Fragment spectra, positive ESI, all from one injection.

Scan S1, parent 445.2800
strong (>30%): 97.1013 [C7H13+] 125.0963 [C8H13O+] 189.1123 [C9H17O4+] 257.1750 [C14H25O4+]
medium (5-30%): 55.0548 [C4H7+] 67.0546 [C5H7+] 69.0703 [C5H9+] 83.0857 [C6H11+] 107.0857 [C8H11+] 135.0806 [C9H11O+] 153.0912 [C9H13O2+] 171.1018 [C9H15O3+] 221.1539 [C14H21O2+] 239.1643 [C14H23O3+] 258.1784 427.2694 [C23H39O7+] 428.2731
weak (<5%): 69.0339 79.0545 81.0701 93.0700 [C7H9+] 98.1047 109.0649 109.1014 126.0996 143.1069 172.1051 190.1157
Likely formula C23H40O8 ([M+H]+, ion C23H41O8+). (p = 0.98). RT 4.8 min.
Candidates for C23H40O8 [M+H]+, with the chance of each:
0.14 CC(C)(COC(=O)CCCCCCCC(=O)O)COC(=O)CCCCCCCC(=O)O (in silico)
0.86 none of these

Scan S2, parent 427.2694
strong (>30%): 69.0703 [C5H9+] 97.1013 [C7H13+] 125.0963 [C8H13O+] 171.1018 [C9H15O3+] 189.1123 [C9H17O4+] 427.2697 [C23H39O7+ (precursor)]
medium (5-30%): 55.0548 [C4H7+] 67.0547 [C5H7+] 69.0339 [C4H5O+] 79.0545 [C6H7+] 81.0702 [C6H9+] 83.0858 [C6H11+] 93.0701 [C7H9+] 98.1047 107.0856 [C8H11+] 109.0650 [C7H9O+] 109.1014 [C8H13+] 126.0996 135.0806 [C9H11O+] 143.1069 [C8H15O2+] 153.0913 [C9H13O2+] 190.1157 221.1539 [C14H21O2+] 239.1644 [C14H23O3+] 257.1751 [C14H25O4+] 410.2209
weak (<5%): 111.0805 258.1783
Best ion formula, uncertain: C23H39O7+. (p = 0.51) May be an in-source fragment of S1. RT 4.8 min.

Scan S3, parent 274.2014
strong (>30%): 257.1752 [C14H25O4+]
medium (5-30%): 69.0703 [C5H9+] 83.0856 [C6H11+] 90.9767 97.1013 [C7H13+] 107.0856 [C8H11+] 125.0964 [C8H13O+] 171.1018 [C9H15O3+] 189.1124 [C9H17O4+] 258.1788
weak (<5%): 53.0653 55.0548 67.0547 111.0811 123.0806 [C8H11O+] 221.1536 [C14H21O2+] 256.2636
Composition C14H28NO4+; not identified further. (p = 0.99). RT 4.9 min.

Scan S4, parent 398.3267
strong (>30%): 85.0286 [C4H5O2+]
medium (5-30%): 60.0813 [C3H10N+] 398.3270 [C23H44NO4+ (precursor)]
weak (<5%): 57.0340 57.0705 58.0657 69.0703 81.0701 83.0858 86.0319 95.0857 121.1014 135.1169 144.1022 219.2110 237.2220 339.2533
Composition C23H44NO4+; not identified further. (p = 1.00). RT 4.9 min.

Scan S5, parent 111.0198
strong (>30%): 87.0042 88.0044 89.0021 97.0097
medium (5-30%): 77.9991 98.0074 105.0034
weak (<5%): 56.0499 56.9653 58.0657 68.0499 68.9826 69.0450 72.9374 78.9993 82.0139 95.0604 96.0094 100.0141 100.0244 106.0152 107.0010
No annotation. RT 5.0 min.

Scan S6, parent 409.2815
strong (>30%): 57.0704 [C4H9+] 308.1971 [C16H26N3O3+] 374.2441 [C21H32N3O3+] 392.2548 [C21H34N3O4+]
medium (5-30%): 207.1130 [C11H15N2O2+] 224.1396 [C11H18N3O2+] 309.2006 375.2475 393.2581
weak (<5%): 58.0737 102.0914 208.1164 225.1241 290.1865 291.1711 394.2611
Best ion formula, uncertain: C21H37N4O4+. (p = 0.57). RT 5.0 min.

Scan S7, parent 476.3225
strong (>30%): 69.0703 [C5H9+] 203.1279 [C10H19O4+] 257.1750 [C14H25O4+] 271.1906 [C15H27O4+] 441.2851 [C24H41O7+]
medium (5-30%): 67.0546 [C5H7+] 81.0701 [C6H9+] 83.0858 [C6H11+] 93.0700 [C7H9+] 97.1013 [C7H13+] 107.0857 [C8H11+] 121.1013 [C9H13+] 125.0962 [C8H13O+] 139.1119 [C9H15O+] 171.1017 [C9H15O3+] 185.1173 [C10H17O3+] 189.1123 [C9H17O4+] 239.1642 [C14H23O3+] 243.1594 [C13H23O4+] 253.1798 [C15H25O3+] 258.1784 272.1943 285.2063 [C16H29O4+] 442.2884
weak (<5%): 55.0547 [C4H7+] 153.0912 [C9H13O2+] 175.0967 [C8H15O4+] 221.1537 [C14H21O2+]
Likely formula C24H42O8 ([M+NH4]+, ion C24H46NO8+). (p = 0.97). RT 5.0 min.
Candidates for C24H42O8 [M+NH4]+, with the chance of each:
0.17 CC(C)(COC(=O)CCCCCCCCC(=O)O)COC(=O)CCCCCCCC(=O)O (in silico)
0.04 10-[4-(9-carboxynonanoyloxy)butoxy]-10-oxodecanoic acid, O=C(O)CCCCCCCCC(=O)OCCCCOC(=O)CCCCCCCCC(=O)O
0.79 none of these

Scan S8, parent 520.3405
strong (>30%): 104.1071 [C5H14NO+] 184.0735 [C5H15NO4P+]
medium (5-30%): 60.0814 [C3H10N+] 86.0966 [C5H12N+] 89.0598 105.1105 125.0001 [C2H6O4P+]
weak (<5%): 58.0656 59.0497 87.0999 90.9767 109.1015 146.9820 163.0752 185.0769 236.0887 310.1993 336.1843 398.3732 460.2534 502.3300 520.3386 [C26H51NO7P+ (precursor)]
Likely formula C26H50NO7P ([M+H]+, ion C26H51NO7P+). (p = 0.97). RT 5.0 min.

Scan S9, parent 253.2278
strong (>30%): 253.2277 [C15H29N2O+ (precursor)]
medium (5-30%): 140.1072 [C8H14NO+] 169.1339 [C9H17N2O+] 184.8890 210.2218 [C14H28N+]
weak (<5%): 51.9814 58.0656 [C3H8N+] 69.0702 [C5H9+] 73.0399 [C2H5N2O+] 75.9231 81.0701 [C6H9+] 87.0440 90.9768 109.1013 [C8H13+] 240.0792
Composition C15H29N2O+; not identified further. (p = 0.95). RT 5.1 min.

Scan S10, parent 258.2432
strong (>30%): 230.2481 [C14H32NO+] 240.2323 [C15H30NO+] 258.2431 [C15H32NO2+ (precursor)]
medium (5-30%): 54.0829 56.9022 57.0704 [C4H9+] 58.0657 [C3H8N+] 62.0606 [C2H8NO+] 72.0448 [C3H6NO+] 83.8803 89.0345 91.0358 170.1391 180.0550 212.2372 [C14H30N+] 231.2517 241.2355
Likely formula C15H31NO2 ([M+H]+, ion C15H32NO2+). (p = 0.91). RT 5.3 min.
Candidates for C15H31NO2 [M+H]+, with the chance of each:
0.20 CCCCCCCCCCCCN(C=O)CCO (in silico)
0.80 none of these

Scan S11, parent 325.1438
strong (>30%): 179.0858 [C14H11+] 207.1170 [C16H15+]
medium (5-30%): 165.0701 [C13H9+] 180.0891 205.0649 [C15H9O+] 208.1204 230.8686 251.1074 [C17H15O2+] 280.9057 303.9218
weak (<5%): 59.0497 60.0115 62.0015 97.1014 [C7H13+] 98.9308 104.9346 115.0685 115.9215 162.2057 178.0780 218.2282 227.2852 313.7241
Likely formula C20H20O4 ([M+H]+, ion C20H21O4+). (p = 0.94). RT 5.3 min.
Candidates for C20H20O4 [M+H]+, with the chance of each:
0.30 ethyl 9-(2-ethoxy-2-oxoethyl)fluorene-9-carboxylate, CCOC(=O)CC1(C(=O)OCC)c2ccccc2-c2ccccc21
0.08 CCOC(=O)C1(C(=O)OCC)Cc2ccccc2-c2ccccc21 (in silico)
0.07 diethyl 2-(9H-fluoren-9-yl)propanedioate, CCOC(=O)C(C(=O)OCC)C1c2ccccc2-c2ccccc21
0.55 none of these

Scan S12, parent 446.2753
strong (>30%): 69.0703 [C5H9+] 97.1013 [C7H13+] 125.0963 [C8H13O+] 189.1122 [C9H17O4+] 229.1436 [C12H21O4+] 257.1752 [C14H25O4+] 429.2486 [C22H37O8+]
medium (5-30%): 67.0546 [C5H7+] 81.0701 [C6H9+] 83.0858 [C6H11+] 87.0442 [C4H7O2+] 107.0857 [C8H11+] 109.1013 [C8H13+] 113.0600 [C6H9O2+] 115.0391 [C5H7O3+] 126.0996 135.0806 [C9H11O+] 153.0911 [C9H13O2+] 171.1018 [C9H15O3+] 173.0810 [C8H13O4+] 201.1120 [C10H17O4+] 211.1329 [C12H19O3+] 221.1536 [C14H21O2+] 230.1468 258.1790 297.2061 [C17H29O4+] 315.2169 [C17H31O5+] 430.2528
Likely formula C22H36O8 ([M+NH4]+, ion C22H40NO8+). (p = 0.96). RT 5.4 min.

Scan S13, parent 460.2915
strong (>30%): 83.0858 [C6H11+] 175.0968 [C8H15O4+] 215.1284 [C11H19O4+] 229.1440 [C12H21O4+] 443.2645 [C23H39O8+]
medium (5-30%): 55.0548 [C4H7+] 67.0546 [C5H7+] 69.0702 [C5H9+] 81.0701 [C6H9+] 90.9768 93.0702 [C7H9+] 97.1013 [C7H13+] 107.0857 [C8H11+] 111.0806 [C7H11O+] 119.0856 [C9H11+] 125.0599 [C7H9O2+] 125.0964 [C8H13O+] 139.0757 [C8H11O2+] 143.0705 [C7H11O3+] 157.0864 [C8H13O3+] 189.1121 [C9H17O4+] 211.1329 [C12H19O3+] 230.1473 243.1599 [C13H23O4+] 321.6895 385.2225 [C20H33O7+] 443.2944 444.2674
Level 4: C23H38O8 | [M+NH4]+. RT 5.5 min.

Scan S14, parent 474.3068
strong (>30%): 69.0703 [C5H9+] 97.1013 [C7H13+] 125.0963 [C8H13O+] 171.1017 [C9H15O3+] 189.1124 [C9H17O4+] 211.1332 [C12H19O3+] 229.1437 [C12H21O4+] 457.2802 [C24H41O8+]
medium (5-30%): 55.0548 [C4H7+] 67.0547 [C5H7+] 79.0544 [C6H7+] 81.0700 [C6H9+] 83.0858 [C6H11+] 93.0700 [C7H9+] 107.0856 [C8H11+] 109.1014 [C8H13+] 125.0599 [C7H9O2+] 135.0807 [C9H11O+] 143.0706 [C7H11O3+] 153.0912 [C9H13O2+] 175.0963 [C8H15O4+] 193.1223 [C12H17O2+] 230.1467 243.1598 [C13H23O4+] 269.1754 [C15H25O4+] 399.2382 [C21H35O7+] 400.2414 458.2830
Composition C24H44NO8+; not identified further. (p = 0.98). RT 5.7 min.

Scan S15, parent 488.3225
strong (>30%): 69.0703 [C5H9+] 83.0858 [C6H11+] 97.1014 [C7H13+] 125.0963 [C8H13O+] 157.0862 [C8H13O3+] 171.1015 [C9H15O3+] 175.0967 [C8H15O4+] 189.1125 [C9H17O4+] 243.1595 [C13H23O4+] 257.1753 [C14H25O4+] 471.2958 [C25H43O8+] 472.2991
medium (5-30%): 55.0548 [C4H7+] 67.0546 [C5H7+] 93.0701 [C7H9+] 107.0856 [C8H11+] 111.0442 [C6H7O2+] 111.0806 [C7H11O+] 125.0599 [C7H9O2+] 129.0547 [C6H9O3+] 139.0756 [C8H11O2+] 143.0703 [C7H11O3+] 153.0912 [C9H13O2+] 211.1335 [C12H19O3+] 215.1282 [C11H19O4+] 229.1439 [C12H21O4+] 385.2227 [C20H33O7+] 413.2538 [C22H37O7+]
Likely formula C25H42O8 ([M+NH4]+, ion C25H46NO8+). (p = 0.89). RT 5.9 min.
Candidates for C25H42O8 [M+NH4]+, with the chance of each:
0.10 CC1(C)COC(=O)CCCCCCCC(=O)OCC(C)(C)COC(=O)CCCCC(=O)OC1 (in silico)
0.90 none of these

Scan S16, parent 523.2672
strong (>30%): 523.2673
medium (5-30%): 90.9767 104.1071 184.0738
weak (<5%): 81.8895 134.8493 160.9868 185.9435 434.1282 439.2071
Unknown. RT 6.1 min.

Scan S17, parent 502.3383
strong (>30%): 69.0703 [C5H9+] 97.1013 [C7H13+] 107.0856 [C8H11+] 125.0963 [C8H13O+] 135.1170 [C10H15+] 153.0912 [C9H13O2+] 171.1018 [C9H15O3+] 189.1123 [C9H17O4+] 211.1331 [C12H19O3+] 229.1438 [C12H21O4+] 257.1750 [C14H25O4+] 485.3114 [C26H45O8+]
medium (5-30%): 67.0547 [C5H7+] 79.0545 [C6H7+] 81.0701 [C6H9+] 83.0858 [C6H11+] 93.0699 [C7H9+] 135.0806 [C9H11O+] 143.0704 [C7H11O3+] 153.1276 [C10H17O+] 193.1223 [C12H17O2+] 217.1436 [C11H21O4+] 230.1471 239.1643 [C14H23O3+] 258.1787 297.2065 [C17H29O4+] 427.2698 [C23H39O7+] 486.3148
Likely formula C26H44O8 ([M+NH4]+, ion C26H48NO8+). (p = 0.89). RT 6.2 min.

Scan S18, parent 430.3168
strong (>30%): 69.0703 [C5H9+] 97.1013 [C7H13+] 125.0963 [C8H13O+] 189.1124 [C9H17O4+] 225.1854 [C14H25O2+] 257.1751 [C14H25O4+] 413.2906 [C23H41O6+]
medium (5-30%): 67.0546 [C5H7+] 79.0545 [C6H7+] 81.0701 [C6H9+] 83.0857 [C6H11+] 90.9768 93.0701 [C7H9+] 95.0855 [C7H11+] 107.0857 [C8H11+] 119.0856 [C9H11+] 121.1013 [C9H13+] 135.0807 [C9H11O+] 139.1120 [C9H15O+] 153.0914 [C9H13O2+] 157.1226 [C9H17O2+] 158.9641 171.1017 [C9H15O3+] 203.1279 [C10H19O4+] 226.9516 258.1786 395.2798 [C23H39O5+] 414.2945
Composition C23H44NO6+; not identified further. (p = 0.91). RT 6.3 min.

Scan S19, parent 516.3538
strong (>30%): 69.0703 [C5H9+] 97.1013 [C7H13+] 125.0963 [C8H13O+] 139.1120 [C9H15O+] 189.1124 [C9H17O4+] 243.1595 [C13H23O4+] 257.1751 [C14H25O4+] 499.3273 [C27H47O8+] 500.3307
medium (5-30%): 55.0548 [C4H7+] 67.0546 [C5H7+] 81.0702 [C6H9+] 83.0858 [C6H11+] 93.0701 [C7H9+] 107.0857 [C8H11+] 111.0806 [C7H11O+] 121.1014 [C9H13+] 139.0755 [C8H11O2+] 153.0913 [C9H13O2+] 157.0862 [C8H13O3+] 171.1018 [C9H15O3+] 175.0968 [C8H15O4+] 185.1175 [C10H17O3+] 203.1279 [C10H19O4+] 229.1439 [C12H21O4+] 239.1645 [C14H23O3+] 271.1908 [C15H27O4+] 413.2537 [C22H37O7+]
Best ion formula, uncertain: C27H50NO8+. (p = 0.56). RT 6.3 min.

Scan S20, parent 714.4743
strong (>30%): 184.0736 [C5H15NO4P+]
medium (5-30%): 59.0497 [C3H7O+] 86.0966 [C5H12N+] 89.0599 125.0000 [C2H6O4P+] 133.0861
weak (<5%): 55.0549 57.0705 60.0814 73.0289 73.0651 83.0857 87.0443 90.0217 101.0598 103.0755 [C5H11O2+] 104.1070 147.1016 177.1120 185.0771 191.1279 320.3327 364.9460 458.0540 467.4180 473.0473 504.7299 696.8543
Composition C38H69NO9P+; not identified further. (p = 0.90). RT 6.4 min.

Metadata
Organism or sample type: Mus musculus
Instrument: Q Exactive
Run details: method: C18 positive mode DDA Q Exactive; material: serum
Dataset: Maternal Infant Mouse Antibiotics
